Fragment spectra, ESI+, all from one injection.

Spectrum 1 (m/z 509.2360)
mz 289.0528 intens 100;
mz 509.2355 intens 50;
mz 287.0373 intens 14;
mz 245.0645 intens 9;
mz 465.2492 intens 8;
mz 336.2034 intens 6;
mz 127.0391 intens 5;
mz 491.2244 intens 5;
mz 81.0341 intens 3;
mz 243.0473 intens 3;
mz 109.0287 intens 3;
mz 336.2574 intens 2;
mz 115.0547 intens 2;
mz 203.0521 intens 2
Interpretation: C24H38NaO10+; most likely C24H38O10 as [M+Na]+. No structure assigned. Estimated probability 0.98. Retention time: 5.8 min.
Fragment ions: 509.2355 C24H38NaO10+ (precursor) | 491.2244 C24H36NaO9+ (loss of H2O) | 289.0528 C9H14NaO9+ | 287.0373 C9H12NaO9+ | 245.0645 C8H14NaO7+ | 127.0391 C6H7O3+

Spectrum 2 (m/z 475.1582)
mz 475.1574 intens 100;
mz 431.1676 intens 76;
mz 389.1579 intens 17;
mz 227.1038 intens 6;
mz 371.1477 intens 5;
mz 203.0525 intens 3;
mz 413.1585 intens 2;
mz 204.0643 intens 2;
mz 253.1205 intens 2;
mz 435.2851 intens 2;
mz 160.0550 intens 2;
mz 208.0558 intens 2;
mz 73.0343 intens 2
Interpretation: C22H28NaO10+; most likely C22H28O10 as [M+Na]+. No structure assigned. Estimated probability 0.95. Retention time: 5.7 min.
Fragment ions: 475.1574 C22H28NaO10+ (precursor) | 431.1676 C21H28NaO8+ (loss of CO2) | 389.1579 C19H26NaO7+ (loss of C3H2O3) | 227.1038 C13H16NaO2+ | 203.0525 C6H12NaO6+

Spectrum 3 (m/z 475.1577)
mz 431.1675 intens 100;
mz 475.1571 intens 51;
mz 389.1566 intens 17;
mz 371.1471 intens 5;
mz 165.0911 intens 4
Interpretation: C22H28NaO10+; most likely C22H28O10 as [M+Na]+. No structure assigned. Estimated probability 0.96. Retention time: 5.8 min.
Fragment ions: 475.1571 C22H28NaO10+ (precursor) | 431.1675 C21H28NaO8+ (loss of CO2) | 389.1566 C19H26NaO7+ (loss of C3H2O3) | 371.1471 C19H24NaO6+ (loss of C3H4O4) | 165.0911 C10H13O2+

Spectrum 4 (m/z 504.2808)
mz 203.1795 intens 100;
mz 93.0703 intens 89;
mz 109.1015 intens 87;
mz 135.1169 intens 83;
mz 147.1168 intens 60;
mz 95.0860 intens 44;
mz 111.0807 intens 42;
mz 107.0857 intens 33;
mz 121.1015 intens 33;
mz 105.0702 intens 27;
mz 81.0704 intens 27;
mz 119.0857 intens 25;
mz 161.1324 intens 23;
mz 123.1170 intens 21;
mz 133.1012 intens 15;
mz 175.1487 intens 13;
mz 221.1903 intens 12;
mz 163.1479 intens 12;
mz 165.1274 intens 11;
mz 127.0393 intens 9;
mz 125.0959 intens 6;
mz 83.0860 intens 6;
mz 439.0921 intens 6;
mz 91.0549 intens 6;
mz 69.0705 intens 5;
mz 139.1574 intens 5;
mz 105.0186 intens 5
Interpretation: C24H42NO10+; most likely C24H38O10 as [M+NH4]+. No structure assigned. Estimated probability 0.97. Retention time: 5.9 min.
Fragment ions: 221.1903 C15H25O+ | 203.1795 C15H23+ | 175.1487 C13H19+ | 165.1274 C11H17O+ | 163.1479 C12H19+ | 161.1324 C12H17+ | 147.1168 C11H15+ | 135.1169 C10H15+ | 133.1012 C10H13+ | 127.0393 C6H7O3+ | 125.0959 C8H13O+ | 123.1170 C9H15+ | 121.1015 C9H13+ | 119.0857 C9H11+ | 111.0807 C7H11O+ | 109.1015 C8H13+ | 107.0857 C8H11+ | 105.0702 C8H9+ | 105.0186 C3H5O4+ | 95.0860 C7H11+ | 93.0703 C7H9+ | 91.0549 C7H7+ | 83.0860 C6H11+ | 81.0704 C6H9+ | 69.0705 C5H9+

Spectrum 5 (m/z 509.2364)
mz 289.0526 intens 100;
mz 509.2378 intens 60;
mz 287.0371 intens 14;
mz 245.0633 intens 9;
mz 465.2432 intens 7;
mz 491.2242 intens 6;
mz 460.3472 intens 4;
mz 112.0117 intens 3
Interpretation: C24H38NaO10+; most likely C24H38O10 as [M+Na]+. No structure assigned. Estimated probability 0.99. Retention time: 5.9 min.
Fragment ions: 509.2378 C24H38NaO10+ (precursor) | 491.2242 C24H36NaO9+ (loss of H2O) | 289.0526 C9H14NaO9+ | 287.0371 C9H12NaO9+ | 245.0633 C8H14NaO7+

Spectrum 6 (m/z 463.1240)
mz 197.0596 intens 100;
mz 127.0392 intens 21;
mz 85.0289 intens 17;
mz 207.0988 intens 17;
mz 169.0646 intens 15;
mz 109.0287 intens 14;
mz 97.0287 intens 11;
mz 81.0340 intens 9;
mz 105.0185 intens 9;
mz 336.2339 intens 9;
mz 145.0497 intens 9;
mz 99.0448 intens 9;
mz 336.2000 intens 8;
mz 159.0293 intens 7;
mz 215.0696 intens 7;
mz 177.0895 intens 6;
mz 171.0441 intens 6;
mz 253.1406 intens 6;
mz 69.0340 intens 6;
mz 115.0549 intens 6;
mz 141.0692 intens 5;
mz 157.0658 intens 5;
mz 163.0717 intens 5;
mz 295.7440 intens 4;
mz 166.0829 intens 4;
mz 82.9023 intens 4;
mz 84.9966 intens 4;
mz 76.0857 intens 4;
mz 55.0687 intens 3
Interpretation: The ion is C22H23O11+. Estimated probability 0.99. Retention time: 5.9 min.
Fragment ions: 215.0696 C13H11O3+ | 197.0596 C13H9O2+ | 171.0441 C11H7O2+ | 169.0646 C12H9O+ | 159.0293 C6H7O5+ | 157.0658 C11H9O+ | 145.0497 C6H9O4+ | 141.0692 C11H9+ | 127.0392 C6H7O3+ | 115.0549 C9H7+ | 109.0287 C6H5O2+ | 105.0185 C3H5O4+ | 99.0448 C5H7O2+ | 97.0287 C5H5O2+ | 85.0289 C4H5O2+ | 81.0340 C5H5O+ | 69.0340 C4H5O+

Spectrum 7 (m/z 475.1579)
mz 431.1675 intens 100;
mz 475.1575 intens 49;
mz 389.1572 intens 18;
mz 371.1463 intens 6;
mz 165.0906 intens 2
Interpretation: C22H28NaO10+; most likely C22H28O10 as [M+Na]+. No structure assigned. Estimated probability 0.97. Retention time: 5.8 min.
Fragment ions: 475.1575 C22H28NaO10+ (precursor) | 431.1675 C21H28NaO8+ (loss of CO2) | 389.1572 C19H26NaO7+ (loss of C3H2O3) | 371.1463 C19H24NaO6+ (loss of C3H4O4)

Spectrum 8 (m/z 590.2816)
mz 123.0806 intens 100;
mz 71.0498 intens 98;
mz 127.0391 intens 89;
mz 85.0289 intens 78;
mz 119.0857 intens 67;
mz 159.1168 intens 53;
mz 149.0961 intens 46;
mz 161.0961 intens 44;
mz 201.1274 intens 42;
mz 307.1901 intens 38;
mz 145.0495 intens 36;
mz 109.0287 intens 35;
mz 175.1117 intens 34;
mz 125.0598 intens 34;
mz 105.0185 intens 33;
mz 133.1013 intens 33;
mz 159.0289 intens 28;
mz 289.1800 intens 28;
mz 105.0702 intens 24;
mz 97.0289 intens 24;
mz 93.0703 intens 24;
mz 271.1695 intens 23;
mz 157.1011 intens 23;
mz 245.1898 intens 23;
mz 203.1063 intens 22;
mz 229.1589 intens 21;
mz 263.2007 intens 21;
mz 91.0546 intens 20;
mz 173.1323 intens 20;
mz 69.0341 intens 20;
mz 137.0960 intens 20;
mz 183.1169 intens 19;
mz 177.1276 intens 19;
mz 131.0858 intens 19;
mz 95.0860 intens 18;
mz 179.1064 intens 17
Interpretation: C27H44NO13+; most likely C27H40O13 as [M+NH4]+. No structure assigned. Estimated probability 0.93. Retention time: 5.7 min.
Fragment ions: 307.1901 C18H27O4+ | 289.1800 C18H25O3+ | 271.1695 C18H23O2+ | 263.2007 C17H27O2+ | 245.1898 C17H25O+ | 229.1589 C16H21O+ | 203.1063 C13H15O2+ | 201.1274 C14H17O+ | 183.1169 C14H15+ | 179.1064 C11H15O2+ | 177.1276 C12H17O+ | 175.1117 C12H15O+ | 173.1323 C13H17+ | 161.0961 C11H13O+ | 159.1168 C12H15+ | 159.0289 C6H7O5+ | 157.1011 C12H13+ | 149.0961 C10H13O+ | 145.0495 C6H9O4+ | 137.0960 C9H13O+ | 133.1013 C10H13+ | 131.0858 C10H11+ | 127.0391 C6H7O3+ | 125.0598 C7H9O2+ | 123.0806 C8H11O+ | 119.0857 C9H11+ | 109.0287 C6H5O2+ | 105.0702 C8H9+ | 105.0185 C3H5O4+ | 97.0289 C5H5O2+ | 95.0860 C7H11+ | 93.0703 C7H9+ | 91.0546 C7H7+ | 85.0289 C4H5O2+ | 71.0498 C4H7O+ | 69.0341 C4H5O+

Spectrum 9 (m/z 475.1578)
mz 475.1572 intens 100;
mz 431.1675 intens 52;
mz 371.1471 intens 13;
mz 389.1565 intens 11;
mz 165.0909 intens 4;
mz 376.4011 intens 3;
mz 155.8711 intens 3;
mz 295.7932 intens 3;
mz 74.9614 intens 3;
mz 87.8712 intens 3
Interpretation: C22H28NaO10+; most likely C22H28O10 as [M+Na]+. No structure assigned. Estimated probability 0.93. Retention time: 5.8 min.
Fragment ions: 475.1572 C22H28NaO10+ (precursor) | 431.1675 C21H28NaO8+ (loss of CO2) | 389.1565 C19H26NaO7+ (loss of C3H2O3) | 371.1471 C19H24NaO6+ (loss of C3H4O4) | 165.0909 C10H13O2+

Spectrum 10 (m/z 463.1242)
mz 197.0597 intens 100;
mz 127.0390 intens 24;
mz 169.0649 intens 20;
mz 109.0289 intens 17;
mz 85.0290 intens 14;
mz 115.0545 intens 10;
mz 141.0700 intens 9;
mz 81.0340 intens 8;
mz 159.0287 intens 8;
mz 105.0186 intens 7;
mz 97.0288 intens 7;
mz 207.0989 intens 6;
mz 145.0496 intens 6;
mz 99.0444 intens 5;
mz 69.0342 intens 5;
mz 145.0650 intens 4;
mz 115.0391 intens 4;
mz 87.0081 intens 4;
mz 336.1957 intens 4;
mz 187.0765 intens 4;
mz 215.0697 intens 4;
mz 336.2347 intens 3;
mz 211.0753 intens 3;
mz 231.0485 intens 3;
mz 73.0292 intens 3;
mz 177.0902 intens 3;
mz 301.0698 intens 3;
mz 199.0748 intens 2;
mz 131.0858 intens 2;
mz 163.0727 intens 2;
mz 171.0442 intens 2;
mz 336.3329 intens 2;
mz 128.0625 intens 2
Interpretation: The ion is C22H23O11+. Estimated probability 0.99. Retention time: 5.8 min.
Fragment ions: 197.0597 C13H9O2+ | 169.0649 C12H9O+ | 159.0287 C6H7O5+ | 145.0650 C10H9O+ | 145.0496 C6H9O4+ | 141.0700 C11H9+ | 127.0390 C6H7O3+ | 115.0545 C9H7+ | 115.0391 C5H7O3+ | 109.0289 C6H5O2+ | 105.0186 C3H5O4+ | 99.0444 C5H7O2+ | 97.0288 C5H5O2+ | 87.0081 C3H3O3+ | 85.0290 C4H5O2+ | 81.0340 C5H5O+ | 69.0342 C4H5O+

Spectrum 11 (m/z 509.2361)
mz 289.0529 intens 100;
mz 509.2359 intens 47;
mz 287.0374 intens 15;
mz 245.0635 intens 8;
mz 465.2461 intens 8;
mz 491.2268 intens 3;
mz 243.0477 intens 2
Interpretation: C24H38NaO10+; most likely C24H38O10 as [M+Na]+. No structure assigned. Estimated probability 0.99. Retention time: 5.9 min.
Fragment ions: 509.2359 C24H38NaO10+ (precursor) | 465.2461 C23H38NaO8+ (loss of CO2) | 289.0529 C9H14NaO9+ | 287.0374 C9H12NaO9+ | 245.0635 C8H14NaO7+

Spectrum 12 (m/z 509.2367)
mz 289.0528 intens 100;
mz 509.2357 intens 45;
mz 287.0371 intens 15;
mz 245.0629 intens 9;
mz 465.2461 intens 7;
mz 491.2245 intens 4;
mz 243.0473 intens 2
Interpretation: C24H38NaO10+; most likely C24H38O10 as [M+Na]+. No structure assigned. Estimated probability 0.99. Retention time: 5.9 min.
Fragment ions: 509.2357 C24H38NaO10+ (precursor) | 465.2461 C23H38NaO8+ (loss of CO2) | 289.0528 C9H14NaO9+ | 287.0371 C9H12NaO9+ | 245.0629 C8H14NaO7+

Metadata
Source: Leucanthemum
Mass spectrometer: Orbitrap Fusion
Study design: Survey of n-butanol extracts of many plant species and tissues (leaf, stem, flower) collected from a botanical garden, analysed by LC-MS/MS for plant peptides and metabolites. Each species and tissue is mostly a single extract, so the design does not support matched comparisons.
Setting: botanical garden, adult live plants
Material: stem
Study: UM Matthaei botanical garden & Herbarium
Keywords: Plant peptides
